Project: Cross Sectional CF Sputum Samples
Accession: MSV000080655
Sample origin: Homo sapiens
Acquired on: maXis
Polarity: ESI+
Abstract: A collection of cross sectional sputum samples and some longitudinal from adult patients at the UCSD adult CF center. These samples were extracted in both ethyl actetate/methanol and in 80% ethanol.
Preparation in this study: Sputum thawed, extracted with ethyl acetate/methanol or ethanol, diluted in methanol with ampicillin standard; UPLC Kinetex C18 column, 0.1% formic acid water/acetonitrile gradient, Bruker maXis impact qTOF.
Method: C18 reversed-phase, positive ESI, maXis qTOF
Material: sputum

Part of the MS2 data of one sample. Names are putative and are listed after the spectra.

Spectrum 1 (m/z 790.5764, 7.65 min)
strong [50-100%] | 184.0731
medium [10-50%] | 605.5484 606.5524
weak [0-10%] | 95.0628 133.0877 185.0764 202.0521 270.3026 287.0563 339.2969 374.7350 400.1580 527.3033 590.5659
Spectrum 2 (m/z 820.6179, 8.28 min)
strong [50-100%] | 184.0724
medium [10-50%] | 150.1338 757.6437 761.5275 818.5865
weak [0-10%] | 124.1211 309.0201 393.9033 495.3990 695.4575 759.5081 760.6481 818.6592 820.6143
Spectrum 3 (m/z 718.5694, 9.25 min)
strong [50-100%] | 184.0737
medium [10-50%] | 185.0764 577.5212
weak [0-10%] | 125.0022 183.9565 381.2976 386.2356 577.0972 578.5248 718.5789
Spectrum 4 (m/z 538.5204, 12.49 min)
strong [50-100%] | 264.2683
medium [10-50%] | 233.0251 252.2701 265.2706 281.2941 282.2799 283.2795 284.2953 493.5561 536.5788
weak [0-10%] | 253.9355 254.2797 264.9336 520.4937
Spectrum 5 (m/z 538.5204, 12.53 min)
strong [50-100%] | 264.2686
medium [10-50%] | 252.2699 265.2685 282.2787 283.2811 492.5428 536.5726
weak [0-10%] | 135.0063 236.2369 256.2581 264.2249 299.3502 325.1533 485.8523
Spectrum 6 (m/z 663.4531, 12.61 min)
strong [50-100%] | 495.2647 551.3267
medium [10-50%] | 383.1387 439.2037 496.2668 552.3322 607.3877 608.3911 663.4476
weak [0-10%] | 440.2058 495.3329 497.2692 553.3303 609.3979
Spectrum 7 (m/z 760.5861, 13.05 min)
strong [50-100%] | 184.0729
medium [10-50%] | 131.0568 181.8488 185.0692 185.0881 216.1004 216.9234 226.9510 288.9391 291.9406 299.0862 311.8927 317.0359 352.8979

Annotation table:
1 (790.5764): ether phosphatidylcholine; PC O-38:7; C46H80NO7P; [M+H]+.
Peaks: 605.5484 = C39H73O4+ (C7H8NO3P lost)
2 (820.6179): [M+H]+ of PC O-40:6, C48H86NO7P (rule-based lipid annotation).
3 (718.5694): Lipid: PC O-32:1 (C40H80NO7P, [M+H]+).
Peaks: 381.2976 = C23H41O4+ | 577.5212 = C37H69O4+ (C3H12NO3P lost) | 718.5789 = C40H81NO7P+ (precursor)
4 (538.5204): Level 3: Cer 18:1;O2/16:0 | C34H67NO3 | [M+H]+.
Peaks: 252.2701 = C17H34N+ | 264.2683 = C18H34N+ | 282.2799 = C18H36NO+ | 284.2953 = C18H38NO+
5 (538.5204): [M+H]+ of Cer 18:1;O2/16:0, C34H67NO3 (rule-based lipid annotation).
Peaks: 236.2369 = C16H30N+ | 252.2699 = C17H34N+ | 264.2686 = C18H34N+ | 282.2787 = C18H36NO+
6 (663.4531): [M+H]+ of Tris(2,4-di-tert-butylphenyl)phosphate (C42H63O4P); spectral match. CC(C)(C)c1ccc(OP(=O)(Oc2ccc(C(C)(C)C)cc2C(C)(C)C)Oc2ccc(C(C)(C)C)cc2C(C)(C)C)c(C(C)(C)C)c1.
Peaks: 383.1387 = C22H24O4P+ | 439.2037 = C26H32O4P+ | 495.2647 = C30H40O4P+ (C12H24 lost) | 551.3267 = C34H48O4P+ (C8H16 lost) | 607.3877 = C38H56O4P+ (C4H8 lost) | 663.4476 = C42H64O4P+ (precursor)
7 (760.5861): Fragments are those of a phosphatidylcholine. Mass fits PC 34:1, C42H82NO8P, as [M+H]+.
Peaks: 185.0692 = C8H11NO4+•
